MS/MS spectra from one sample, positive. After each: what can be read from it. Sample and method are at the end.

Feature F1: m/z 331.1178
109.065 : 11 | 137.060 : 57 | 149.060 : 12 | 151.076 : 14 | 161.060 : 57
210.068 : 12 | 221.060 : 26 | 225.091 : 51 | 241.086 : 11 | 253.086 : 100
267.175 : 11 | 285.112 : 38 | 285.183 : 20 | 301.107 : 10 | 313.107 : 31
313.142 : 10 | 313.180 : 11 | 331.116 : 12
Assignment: C18H19O6+; most likely C18H18O6 as [M+H]+. No structure assigned. Observed at 3.7 min.
Peaks:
- 109.065: C7H9O+
- 137.060: C8H9O2+
- 149.060: C9H9O2+
- 151.076: C9H11O2+
- 161.060: C10H9O2+
- 210.068: C14H10O2+•
- 221.060: C15H9O2+
- 225.091: C15H13O2+
- 241.086: C15H13O3+ (C3H6O3 lost)
- 253.086: C16H13O3+ (C2H6O3 lost)
- 285.112: C17H17O4+ (CH2O2 lost)
- 301.107: C17H17O5+ (CH2O lost)
- 313.107: C18H17O5+ (H2O lost)
- 331.116: C18H19O6+ precursor
Structure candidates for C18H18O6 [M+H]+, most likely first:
- Ficusal, COc1cc(C2Oc3c(OC)cc(C=O)cc3C2CO)ccc1O, p=34%
- COc1cc(O)cc(C2Oc3c(OC)cc(C=O)cc3C2CO)c1, p=5%
- 3,4-bis(4-hydroxy-3-methoxyphenyl)oxolan-2-one, COc1cc(C2COC(=O)C2c2ccc(O)c(OC)c2)ccc1O, p=5%
- other, p=56%

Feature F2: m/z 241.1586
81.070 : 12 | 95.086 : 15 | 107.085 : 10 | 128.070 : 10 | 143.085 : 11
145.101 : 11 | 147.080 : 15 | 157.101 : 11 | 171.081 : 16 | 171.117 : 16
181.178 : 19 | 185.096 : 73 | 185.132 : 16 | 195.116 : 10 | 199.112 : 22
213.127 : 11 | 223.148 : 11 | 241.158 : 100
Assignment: Composition C17H21O+; not identified further. Observed at 4.0 min.
Peaks:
- 81.070: C6H9+
- 95.086: C7H11+
- 107.085: C8H11+
- 143.085: C11H11+ (C6H10O lost)
- 147.080: C10H11O+ (C7H10 lost)
- 157.101: C12H13+ (C5H8O lost)
- 171.081: C12H11O+ (C5H10 lost)
- 171.117: C13H15+ (C4H6O lost)
- 185.096: C13H13O+ (C4H8 lost)
- 185.132: C14H17+ (C3H4O lost)
- 195.116: C15H15+ (C2H6O lost)
- 199.112: C14H15O+ (C3H6 lost)
- 213.127: C15H17O+ (C2H4 lost)
- 223.148: C17H19+ (H2O lost)
- 241.158: C17H21O+ precursor

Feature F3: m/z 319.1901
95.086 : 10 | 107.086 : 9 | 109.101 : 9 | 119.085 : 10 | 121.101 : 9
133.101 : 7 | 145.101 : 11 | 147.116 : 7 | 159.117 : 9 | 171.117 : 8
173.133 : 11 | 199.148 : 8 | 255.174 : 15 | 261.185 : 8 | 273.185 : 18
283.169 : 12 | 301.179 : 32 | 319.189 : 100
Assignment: Composition C19H27O4+; not identified further. Observed at 4.0 min.
Peaks:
- 95.086: C7H11+
- 107.086: C8H11+
- 109.101: C8H13+
- 119.085: C9H11+
- 171.117: C13H15+
- 173.133: C13H17+
- 199.148: C15H19+
- 255.174: C18H23O+ (CH2O2 + H2O lost)
- 261.185: C17H25O2+ (C2H2O2 lost)
- 273.185: C18H25O2+ (CH2O2 lost)
- 283.169: C19H23O2+ (2 H2O lost)
- 301.179: C19H25O3+ (H2O lost)
- 319.189: C19H27O4+ precursor

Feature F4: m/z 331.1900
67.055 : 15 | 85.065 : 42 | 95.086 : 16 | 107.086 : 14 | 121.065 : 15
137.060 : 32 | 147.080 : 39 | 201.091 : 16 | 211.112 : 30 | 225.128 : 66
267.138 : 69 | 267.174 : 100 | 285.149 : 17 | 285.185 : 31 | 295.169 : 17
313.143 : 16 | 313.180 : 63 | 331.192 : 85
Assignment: Composition C20H27O4+; not identified further. Observed at 3.6 min.
Peaks:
- 67.055: C5H7+
- 85.065: C5H9O+
- 95.086: C7H11+
- 107.086: C8H11+
- 121.065: C8H9O+
- 137.060: C8H9O2+
- 147.080: C10H11O+
- 201.091: C13H13O2+
- 211.112: C15H15O+
- 225.128: C16H17O+
- 267.138: C18H19O2+ (C2H8O2 lost)
- 267.174: C19H23O+ (CH2O2 + H2O lost)
- 285.149: C18H21O3+ (C2H6O lost)
- 285.185: C19H25O2+ (CH2O2 lost)
- 295.169: C20H23O2+ (2 H2O lost)
- 313.180: C20H25O3+ (H2O lost)
- 331.192: C20H27O4+ precursor

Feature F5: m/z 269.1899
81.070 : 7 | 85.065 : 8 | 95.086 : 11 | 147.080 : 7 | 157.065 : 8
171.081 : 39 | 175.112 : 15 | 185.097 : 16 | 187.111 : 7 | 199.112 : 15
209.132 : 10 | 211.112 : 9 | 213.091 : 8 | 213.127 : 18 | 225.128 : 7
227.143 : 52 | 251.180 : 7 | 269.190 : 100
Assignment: Composition C19H25O+; not identified further. Class: Prenol lipids. Observed at 3.8 min.
Peaks:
- 81.070: C6H9+
- 85.065: C5H9O+
- 95.086: C7H11+
- 147.080: C10H11O+
- 157.065: C11H9O+
- 171.081: C12H11O+ (C7H14 lost)
- 175.112: C12H15O+ (C7H10 lost)
- 185.097: C13H13O+ (C6H12 lost)
- 187.111: C13H15O+ (C6H10 lost)
- 199.112: C14H15O+ (C5H10 lost)
- 209.132: C16H17+ (C3H8O lost)
- 211.112: C15H15O+ (C4H10 lost)
- 213.127: C15H17O+ (C4H8 lost)
- 225.128: C16H17O+ (C3H8 lost)
- 227.143: C16H19O+ (C3H6 lost)
- 251.180: C19H23+ (H2O lost)
- 269.190: C19H25O+ precursor

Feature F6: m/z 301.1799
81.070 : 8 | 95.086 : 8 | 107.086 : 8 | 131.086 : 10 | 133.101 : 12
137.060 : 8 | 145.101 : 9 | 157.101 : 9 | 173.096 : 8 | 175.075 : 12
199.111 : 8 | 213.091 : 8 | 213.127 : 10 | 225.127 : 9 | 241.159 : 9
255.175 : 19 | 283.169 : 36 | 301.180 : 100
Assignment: Composition C19H25O3+; not identified further. Observed at 3.8 min.
Peaks:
- 81.070: C6H9+
- 95.086: C7H11+
- 107.086: C8H11+
- 137.060: C8H9O2+
- 157.101: C12H13+
- 173.096: C12H13O+
- 175.075: C11H11O2+
- 199.111: C14H15O+
- 213.091: C14H13O2+ (C5H12O lost)
- 213.127: C15H17O+ (C4H8O2 lost)
- 225.127: C16H17O+ (C3H8O2 lost)
- 241.159: C17H21O+ (C2H4O2 lost)
- 255.175: C18H23O+ (CH2O2 lost)
- 283.169: C19H23O2+ (H2O lost)
- 301.180: C19H25O3+ precursor

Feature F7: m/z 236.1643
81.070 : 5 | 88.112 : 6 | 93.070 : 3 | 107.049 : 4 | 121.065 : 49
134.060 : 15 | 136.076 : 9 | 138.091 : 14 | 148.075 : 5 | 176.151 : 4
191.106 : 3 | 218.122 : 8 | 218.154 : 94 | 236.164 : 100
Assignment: C14H22NO2+; most likely C14H21NO2 as [M+H]+. No structure assigned. Class: Phenols. Observed at 4.0 min.
Peaks:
- 81.070: C6H9+
- 88.112: C5H14N+
- 107.049: C7H7O+
- 121.065: C8H9O+
- 134.060: C8H8NO+
- 136.076: C8H10NO+
- 138.091: C8H12NO+ (C6H10O lost)
- 148.075: C9H10NO+ (C5H12O lost)
- 218.154: C14H20NO+ (H2O lost)
- 236.164: C14H22NO2+ precursor

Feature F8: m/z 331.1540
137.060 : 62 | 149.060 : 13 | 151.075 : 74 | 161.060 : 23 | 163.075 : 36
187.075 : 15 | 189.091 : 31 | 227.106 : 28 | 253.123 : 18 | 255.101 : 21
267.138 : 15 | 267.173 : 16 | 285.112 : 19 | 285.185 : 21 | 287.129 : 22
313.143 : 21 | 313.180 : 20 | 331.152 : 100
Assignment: Composition C19H23O5+; not identified further. Observed at 3.6 min.
Peaks:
- 137.060: C8H9O2+
- 149.060: C9H9O2+
- 151.075: C9H11O2+
- 161.060: C10H9O2+
- 163.075: C10H11O2+
- 187.075: C12H11O2+
- 189.091: C12H13O2+
- 227.106: C15H15O2+
- 253.123: C17H17O2+ (C2H6O3 lost)
- 255.101: C16H15O3+ (C3H8O2 lost)
- 267.138: C18H19O2+ (CH2O2 + H2O lost)
- 285.112: C17H17O4+ (C2H6O lost)
- 313.143: C19H21O4+ (H2O lost)
- 331.152: C19H23O5+ precursor

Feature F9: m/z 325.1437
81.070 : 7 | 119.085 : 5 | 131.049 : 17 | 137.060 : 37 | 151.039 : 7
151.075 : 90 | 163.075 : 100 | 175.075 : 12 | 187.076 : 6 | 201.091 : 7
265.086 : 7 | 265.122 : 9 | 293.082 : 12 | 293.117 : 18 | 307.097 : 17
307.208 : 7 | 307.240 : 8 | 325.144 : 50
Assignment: Composition C20H21O4+; not identified further. Observed at 3.8 min.
Peaks:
- 81.070: C6H9+
- 119.085: C9H11+
- 131.049: C9H7O+
- 137.060: C8H9O2+
- 151.039: C8H7O3+
- 151.075: C9H11O2+
- 163.075: C10H11O2+
- 175.075: C11H11O2+
- 187.076: C12H11O2+
- 201.091: C13H13O2+
- 265.086: C17H13O3+ (C3H8O lost)
- 265.122: C18H17O2+ (C2H4O2 lost)
- 293.117: C19H17O3+ (CH4O lost)
- 325.144: C20H21O4+ precursor

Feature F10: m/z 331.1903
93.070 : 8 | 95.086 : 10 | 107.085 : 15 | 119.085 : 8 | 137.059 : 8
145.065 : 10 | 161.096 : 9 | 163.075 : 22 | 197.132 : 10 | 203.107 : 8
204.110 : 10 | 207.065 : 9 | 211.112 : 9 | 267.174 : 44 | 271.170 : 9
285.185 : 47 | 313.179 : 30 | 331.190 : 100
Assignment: Composition C20H27O4+; not identified further. Observed at 4.0 min.
Peaks:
- 93.070: C7H9+
- 95.086: C7H11+
- 107.085: C8H11+
- 119.085: C9H11+
- 137.059: C8H9O2+
- 145.065: C10H9O+
- 161.096: C11H13O+
- 163.075: C10H11O2+
- 197.132: C15H17+
- 203.107: C13H15O2+
- 207.065: C11H11O4+
- 211.112: C15H15O+
- 267.174: C19H23O+ (CH2O2 + H2O lost)
- 271.170: C18H23O2+ (C2H4O2 lost)
- 285.185: C19H25O2+ (CH2O2 lost)
- 313.179: C20H25O3+ (H2O lost)
- 331.190: C20H27O4+ precursor

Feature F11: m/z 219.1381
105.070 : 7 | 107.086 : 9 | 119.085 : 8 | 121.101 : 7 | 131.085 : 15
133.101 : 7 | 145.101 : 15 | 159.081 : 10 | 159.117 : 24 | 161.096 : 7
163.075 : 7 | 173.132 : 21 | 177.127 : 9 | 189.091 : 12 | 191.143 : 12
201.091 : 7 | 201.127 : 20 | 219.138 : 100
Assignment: Composition C14H19O2+; not identified further. Observed at 3.9 min.
Peaks:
- 105.070: C8H9+
- 107.086: C8H11+
- 119.085: C9H11+
- 159.081: C11H11O+ (C3H8O lost)
- 161.096: C11H13O+ (C3H6O lost)
- 163.075: C10H11O2+ (C4H8 lost)
- 173.132: C13H17+ (CH2O2 lost)
- 177.127: C12H17O+ (C2H2O lost)
- 189.091: C12H13O2+ (C2H6 lost)
- 191.143: C13H19O+ (CO lost)
- 201.127: C14H17O+ (H2O lost)
- 219.138: C14H19O2+ precursor

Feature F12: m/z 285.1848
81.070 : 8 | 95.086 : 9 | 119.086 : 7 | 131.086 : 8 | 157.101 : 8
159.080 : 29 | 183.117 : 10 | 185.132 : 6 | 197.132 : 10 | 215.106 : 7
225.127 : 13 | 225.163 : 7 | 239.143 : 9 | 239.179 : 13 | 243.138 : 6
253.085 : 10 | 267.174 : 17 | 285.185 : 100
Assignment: Composition C19H25O2+; not identified further. Observed at 3.9 min.
Peaks:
- 81.070: C6H9+
- 95.086: C7H11+
- 119.086: C9H11+
- 157.101: C12H13+
- 159.080: C11H11O+
- 183.117: C14H15+
- 185.132: C14H17+
- 197.132: C15H17+ (C4H8O2 lost)
- 215.106: C14H15O2+ (C5H10 lost)
- 225.127: C16H17O+ (C3H8O lost)
- 225.163: C17H21+ (C2H4O2 lost)
- 239.143: C17H19O+ (C2H6O lost)
- 239.179: C18H23+ (CH2O2 lost)
- 243.138: C16H19O2+ (C3H6 lost)
- 267.174: C19H23O+ (H2O lost)
- 285.185: C19H25O2+ precursor

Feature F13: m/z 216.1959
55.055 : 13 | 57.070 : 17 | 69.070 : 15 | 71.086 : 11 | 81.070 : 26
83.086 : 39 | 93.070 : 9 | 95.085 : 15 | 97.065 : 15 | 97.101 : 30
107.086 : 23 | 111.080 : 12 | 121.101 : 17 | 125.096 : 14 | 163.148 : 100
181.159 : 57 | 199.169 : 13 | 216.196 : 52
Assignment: Composition C12H26NO2+; not identified further. Observed at 3.9 min.
Peaks:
- 55.055: C4H7+
- 57.070: C4H9+
- 69.070: C5H9+
- 71.086: C5H11+
- 81.070: C6H9+
- 83.086: C6H11+
- 93.070: C7H9+
- 95.085: C7H11+
- 97.065: C6H9O+
- 97.101: C7H13+
- 107.086: C8H11+
- 111.080: C7H11O+
- 163.148: C12H19+ (2 H2O + NH3 lost)
- 181.159: C12H21O+ (H2O + NH3 lost)
- 199.169: C12H23O2+ (NH3 lost)
- 216.196: C12H26NO2+ precursor

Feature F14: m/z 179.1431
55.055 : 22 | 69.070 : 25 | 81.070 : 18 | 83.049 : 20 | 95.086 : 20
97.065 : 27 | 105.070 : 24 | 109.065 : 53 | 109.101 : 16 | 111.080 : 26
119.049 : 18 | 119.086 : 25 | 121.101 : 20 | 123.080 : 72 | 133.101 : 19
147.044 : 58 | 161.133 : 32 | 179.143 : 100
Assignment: Composition C12H19O+; not identified further. Observed at 3.8 min.
Peaks:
- 55.055: C4H7+
- 69.070: C5H9+
- 81.070: C6H9+ (C6H10O lost)
- 83.049: C5H7O+ (C7H12 lost)
- 95.086: C7H11+ (C5H8O lost)
- 97.065: C6H9O+ (C6H10 lost)
- 105.070: C8H9+ (C4H10O lost)
- 109.065: C7H9O+ (C5H10 lost)
- 109.101: C8H13+ (C4H6O lost)
- 111.080: C7H11O+ (C5H8 lost)
- 119.086: C9H11+ (C3H8O lost)
- 123.080: C8H11O+ (C4H8 lost)
- 161.133: C12H17+ (H2O lost)
- 179.143: C12H19O+ precursor

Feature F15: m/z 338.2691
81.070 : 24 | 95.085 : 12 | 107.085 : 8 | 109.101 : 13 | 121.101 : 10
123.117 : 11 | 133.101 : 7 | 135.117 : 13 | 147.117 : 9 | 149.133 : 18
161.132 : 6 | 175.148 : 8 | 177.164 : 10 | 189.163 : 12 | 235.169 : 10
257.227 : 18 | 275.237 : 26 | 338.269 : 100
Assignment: C20H36NO3+; most likely C20H32O3 as [M+NH4]+. No structure assigned. Observed at 3.7 min.
Peaks:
- 81.070: C6H9+
- 95.085: C7H11+
- 107.085: C8H11+
- 109.101: C8H13+
- 123.117: C9H15+
- 135.117: C10H15+
- 149.133: C11H17+
- 161.132: C12H17+
- 175.148: C13H19+
- 177.164: C13H21+
- 189.163: C14H21+
- 235.169: C15H23O2+
- 257.227: C19H29+ (CH7NO3 lost)
- 275.237: C19H31O+ (CH5NO2 lost)
- 338.269: C20H36NO3+ precursor

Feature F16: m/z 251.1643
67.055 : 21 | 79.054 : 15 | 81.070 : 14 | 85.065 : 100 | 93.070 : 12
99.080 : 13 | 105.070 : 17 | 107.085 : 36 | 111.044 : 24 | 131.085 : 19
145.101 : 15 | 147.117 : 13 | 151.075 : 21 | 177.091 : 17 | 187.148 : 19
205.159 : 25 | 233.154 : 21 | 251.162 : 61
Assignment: Unassigned. Observed at 3.9 min.

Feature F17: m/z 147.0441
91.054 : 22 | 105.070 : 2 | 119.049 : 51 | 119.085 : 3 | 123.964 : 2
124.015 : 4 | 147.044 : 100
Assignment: Composition C9H7O2+; not identified further. Observed at 3.7 min.
Peaks:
- 91.054: C7H7+ (C2O2 lost)
- 119.049: C8H7O+ (CO lost)
- 147.044: C9H7O2+ precursor

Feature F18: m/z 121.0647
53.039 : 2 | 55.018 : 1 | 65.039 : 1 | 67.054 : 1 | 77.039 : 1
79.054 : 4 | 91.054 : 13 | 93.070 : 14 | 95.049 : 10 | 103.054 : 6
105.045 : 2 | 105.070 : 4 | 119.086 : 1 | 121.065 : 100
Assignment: Composition C8H9O+; not identified further. Class: Benzene and substituted derivatives. Observed at 3.8 min.
Peaks:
- 53.039: C4H5+ (C4H4O lost)
- 55.018: C3H3O+ (C5H6 lost)
- 65.039: C5H5+ (C3H4O lost)
- 67.054: C5H7+ (C3H2O lost)
- 77.039: C6H5+ (C2H4O lost)
- 79.054: C6H7+ (C2H2O lost)
- 91.054: C7H7+ (CH2O lost)
- 93.070: C7H9+ (CO lost)
- 95.049: C6H7O+ (C2H2 lost)
- 103.054: C8H7+ (H2O lost)
- 121.065: C8H9O+ precursor

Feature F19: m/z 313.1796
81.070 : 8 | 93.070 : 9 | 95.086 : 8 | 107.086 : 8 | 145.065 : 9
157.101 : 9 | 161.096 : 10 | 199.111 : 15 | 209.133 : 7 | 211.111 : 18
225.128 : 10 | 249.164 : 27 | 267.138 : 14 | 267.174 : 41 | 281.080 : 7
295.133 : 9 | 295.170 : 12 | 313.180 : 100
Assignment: Composition C20H25O3+; not identified further. Observed at 4.0 min.
Peaks:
- 81.070: C6H9+
- 93.070: C7H9+
- 95.086: C7H11+
- 107.086: C8H11+
- 145.065: C10H9O+
- 157.101: C12H13+
- 161.096: C11H13O+
- 199.111: C14H15O+
- 209.133: C16H17+
- 211.111: C15H15O+
- 225.128: C16H17O+ (C4H8O2 lost)
- 249.164: C19H21+ (CH2O2 + H2O lost)
- 267.138: C18H19O2+ (C2H6O lost)
- 267.174: C19H23O+ (CH2O2 lost)
- 295.170: C20H23O2+ (H2O lost)
- 313.180: C20H25O3+ precursor

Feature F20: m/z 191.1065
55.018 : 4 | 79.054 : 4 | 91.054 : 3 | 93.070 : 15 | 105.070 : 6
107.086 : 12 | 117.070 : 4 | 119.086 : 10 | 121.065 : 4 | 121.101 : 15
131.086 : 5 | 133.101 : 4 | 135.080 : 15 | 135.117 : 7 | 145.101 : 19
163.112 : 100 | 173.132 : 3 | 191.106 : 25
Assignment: Composition C12H15O2+; not identified further. Observed at 3.9 min.
Peaks:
- 55.018: C3H3O+
- 93.070: C7H9+ (C5H6O2 lost)
- 105.070: C8H9+ (C4H6O2 lost)
- 107.086: C8H11+ (C4H4O2 lost)
- 119.086: C9H11+ (C3H4O2 lost)
- 121.065: C8H9O+ (C4H6O lost)
- 135.080: C9H11O+ (C3H4O lost)
- 135.117: C10H15+ (C2O2 lost)
- 163.112: C11H15O+ (CO lost)
- 191.106: C12H15O2+ precursor

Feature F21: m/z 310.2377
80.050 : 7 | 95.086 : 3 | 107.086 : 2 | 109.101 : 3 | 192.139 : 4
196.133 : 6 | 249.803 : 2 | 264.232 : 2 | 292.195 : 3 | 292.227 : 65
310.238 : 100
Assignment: Composition C18H32NO3+; not identified further. Observed at 3.9 min.
Peaks:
- 80.050: C5H6N+
- 95.086: C7H11+
- 109.101: C8H13+
- 192.139: C12H18NO+
- 196.133: C11H18NO2+
- 292.227: C18H30NO2+ (H2O lost)
- 310.238: C18H32NO3+ precursor

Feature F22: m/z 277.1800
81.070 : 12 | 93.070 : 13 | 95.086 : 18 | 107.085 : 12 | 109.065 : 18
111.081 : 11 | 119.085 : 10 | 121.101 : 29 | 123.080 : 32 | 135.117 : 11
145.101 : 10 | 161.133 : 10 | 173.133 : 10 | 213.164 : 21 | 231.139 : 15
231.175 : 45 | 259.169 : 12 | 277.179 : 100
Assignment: Composition C17H25O3+; not identified further. Observed at 3.8 min.
Peaks:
- 81.070: C6H9+
- 93.070: C7H9+
- 95.086: C7H11+
- 107.085: C8H11+
- 109.065: C7H9O+
- 111.081: C7H11O+
- 119.085: C9H11+
- 123.080: C8H11O+
- 135.117: C10H15+
- 161.133: C12H17+
- 173.133: C13H17+
- 213.164: C16H21+ (CH2O2 + H2O lost)
- 231.175: C16H23O+ (CH2O2 lost)
- 259.169: C17H23O2+ (H2O lost)
- 277.179: C17H25O3+ precursor
Structure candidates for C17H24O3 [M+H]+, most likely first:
- 13-Keto-8(14)-Podocarpen-18-oic acid, CC1(C(=O)O)CCCC2(C)C3CCC(=O)C=C3CCC12, p=44%
- other, p=56%

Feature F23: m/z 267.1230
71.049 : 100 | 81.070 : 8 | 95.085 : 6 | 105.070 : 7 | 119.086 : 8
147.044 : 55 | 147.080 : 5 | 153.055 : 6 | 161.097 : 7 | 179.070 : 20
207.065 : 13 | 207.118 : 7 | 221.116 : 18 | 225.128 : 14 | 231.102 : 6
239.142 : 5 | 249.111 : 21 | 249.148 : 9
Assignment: C14H19O5+; most likely C14H18O5 as [M+H]+. No structure assigned. Observed at 3.7 min.
Peaks:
- 71.049: C4H7O+
- 81.070: C6H9+
- 95.085: C7H11+
- 105.070: C8H9+
- 119.086: C9H11+
- 147.044: C9H7O2+
- 147.080: C10H11O+
- 153.055: C8H9O3+
- 161.097: C11H13O+
- 179.070: C10H11O3+ (C4H8O2 lost)
- 207.065: C11H11O4+ (C3H8O lost)
- 221.116: C13H17O3+ (CH2O2 lost)
- 231.102: C14H15O3+ (2 H2O lost)

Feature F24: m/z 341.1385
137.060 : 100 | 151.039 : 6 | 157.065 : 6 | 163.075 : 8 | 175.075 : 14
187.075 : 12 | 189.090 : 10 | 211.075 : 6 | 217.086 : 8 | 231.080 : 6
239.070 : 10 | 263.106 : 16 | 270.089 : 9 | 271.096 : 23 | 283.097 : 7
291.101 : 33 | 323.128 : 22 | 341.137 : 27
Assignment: Composition C20H21O5+; not identified further. Observed at 3.9 min.
Peaks:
- 137.060: C8H9O2+
- 151.039: C8H7O3+
- 157.065: C11H9O+
- 163.075: C10H11O2+
- 175.075: C11H11O2+
- 187.075: C12H11O2+
- 189.090: C12H13O2+
- 211.075: C14H11O2+
- 217.086: C13H13O3+
- 231.080: C17H11O+
- 239.070: C15H11O3+
- 263.106: C18H15O2+ (C2H6O3 lost)
- 271.096: C16H15O4+ (C4H6O lost)
- 283.097: C17H15O4+ (C3H6O lost)
- 291.101: C19H15O3+ (CH6O2 lost)
- 323.128: C20H19O4+ (H2O lost)
- 341.137: C20H21O5+ precursor

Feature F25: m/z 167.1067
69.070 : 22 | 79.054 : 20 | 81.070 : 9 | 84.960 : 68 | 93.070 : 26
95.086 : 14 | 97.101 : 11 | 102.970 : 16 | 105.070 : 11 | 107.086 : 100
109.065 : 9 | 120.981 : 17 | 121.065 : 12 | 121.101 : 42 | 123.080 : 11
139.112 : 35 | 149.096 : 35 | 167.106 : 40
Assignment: Composition C10H15O2+; not identified further. Observed at 3.6 min.
Peaks:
- 69.070: C5H9+ (C5H6O2 lost)
- 79.054: C6H7+ (C4H8O2 lost)
- 81.070: C6H9+ (C4H6O2 lost)
- 93.070: C7H9+ (C3H6O2 lost)
- 95.086: C7H11+ (C3H4O2 lost)
- 97.101: C7H13+ (C3H2O2 lost)
- 105.070: C8H9+ (C2H6O2 lost)
- 107.086: C8H11+ (C2H4O2 lost)
- 109.065: C7H9O+ (C3H6O lost)
- 121.065: C8H9O+ (C2H6O lost)
- 123.080: C8H11O+ (C2H4O lost)
- 139.112: C9H15O+ (CO lost)
- 149.096: C10H13O+ (H2O lost)
- 167.106: C10H15O2+ precursor

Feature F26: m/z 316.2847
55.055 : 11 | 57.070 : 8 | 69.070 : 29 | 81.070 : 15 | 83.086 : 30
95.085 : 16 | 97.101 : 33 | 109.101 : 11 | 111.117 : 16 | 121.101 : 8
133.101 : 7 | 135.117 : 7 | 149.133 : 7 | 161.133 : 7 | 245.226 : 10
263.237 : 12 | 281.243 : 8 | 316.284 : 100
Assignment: C18H38NO3+; most likely C18H34O3 as [M+NH4]+. No structure assigned. Observed at 4.0 min.
Peaks:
- 55.055: C4H7+
- 57.070: C4H9+
- 69.070: C5H9+
- 81.070: C6H9+
- 83.086: C6H11+
- 95.085: C7H11+
- 97.101: C7H13+
- 109.101: C8H13+
- 111.117: C8H15+
- 135.117: C10H15+
- 149.133: C11H17+
- 161.133: C12H17+
- 245.226: C18H29+ (H9NO3 lost)
- 263.237: C18H31O+ (2 H2O + NH3 lost)
- 316.284: C18H38NO3+ precursor
Structure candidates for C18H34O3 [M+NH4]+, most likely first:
- FA 18:1+1O, CCCCCCCCC1OC1CCCCCCCC(=O)O, p=30%
- 10-Oxooctadecanoic acid, CCCCCCCCC(=O)CCCCCCCCC(=O)O, p=9%
- other, p=61%

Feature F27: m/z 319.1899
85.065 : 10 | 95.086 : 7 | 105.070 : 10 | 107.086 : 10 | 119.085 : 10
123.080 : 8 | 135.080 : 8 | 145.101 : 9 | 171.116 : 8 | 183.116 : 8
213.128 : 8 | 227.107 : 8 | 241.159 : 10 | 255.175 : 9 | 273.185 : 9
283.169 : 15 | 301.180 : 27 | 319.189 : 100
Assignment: Composition C19H27O4+; not identified further. Observed at 3.6 min.
Peaks:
- 85.065: C5H9O+
- 95.086: C7H11+
- 105.070: C8H9+
- 107.086: C8H11+
- 119.085: C9H11+
- 123.080: C8H11O+
- 135.080: C9H11O+
- 171.116: C13H15+
- 183.116: C14H15+
- 213.128: C15H17O+
- 241.159: C17H21O+ (C2H6O3 lost)
- 255.175: C18H23O+ (CH2O2 + H2O lost)
- 273.185: C18H25O2+ (CH2O2 lost)
- 283.169: C19H23O2+ (2 H2O lost)
- 301.180: C19H25O3+ (H2O lost)
- 319.189: C19H27O4+ precursor

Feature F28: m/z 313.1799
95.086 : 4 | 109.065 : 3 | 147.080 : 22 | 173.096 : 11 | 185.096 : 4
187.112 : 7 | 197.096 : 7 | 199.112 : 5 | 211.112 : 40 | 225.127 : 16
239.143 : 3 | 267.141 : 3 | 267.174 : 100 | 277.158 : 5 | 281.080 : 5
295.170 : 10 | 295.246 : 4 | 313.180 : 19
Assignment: Composition C20H25O3+; not identified further. Observed at 3.6 min.
Peaks:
- 147.080: C10H11O+
- 173.096: C12H13O+
- 185.096: C13H13O+
- 187.112: C13H15O+
- 197.096: C14H13O+
- 199.112: C14H15O+
- 211.112: C15H15O+
- 225.127: C16H17O+ (C4H8O2 lost)
- 267.174: C19H23O+ (CH2O2 lost)
- 277.158: C20H21O+ (2 H2O lost)
- 295.170: C20H23O2+ (H2O lost)
- 313.180: C20H25O3+ precursor

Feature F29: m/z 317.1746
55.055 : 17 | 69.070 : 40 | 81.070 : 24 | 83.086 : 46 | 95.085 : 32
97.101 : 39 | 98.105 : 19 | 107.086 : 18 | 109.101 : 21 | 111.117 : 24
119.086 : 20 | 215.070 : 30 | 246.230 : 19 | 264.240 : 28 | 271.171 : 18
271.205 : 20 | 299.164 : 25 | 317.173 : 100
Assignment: Composition C19H25O4+; not identified further. Observed at 3.9 min.
Peaks:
- 55.055: C4H7+
- 69.070: C5H9+
- 81.070: C6H9+
- 83.086: C6H11+
- 95.085: C7H11+
- 97.101: C7H13+
- 107.086: C8H11+
- 109.101: C8H13+
- 111.117: C8H15+
- 119.086: C9H11+
- 215.070: C13H11O3+
- 299.164: C19H23O3+ (H2O lost)
- 317.173: C19H25O4+ precursor

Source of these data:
Source given for the study: environmental samples
Mass spectrometer: Q Exactive
Preparation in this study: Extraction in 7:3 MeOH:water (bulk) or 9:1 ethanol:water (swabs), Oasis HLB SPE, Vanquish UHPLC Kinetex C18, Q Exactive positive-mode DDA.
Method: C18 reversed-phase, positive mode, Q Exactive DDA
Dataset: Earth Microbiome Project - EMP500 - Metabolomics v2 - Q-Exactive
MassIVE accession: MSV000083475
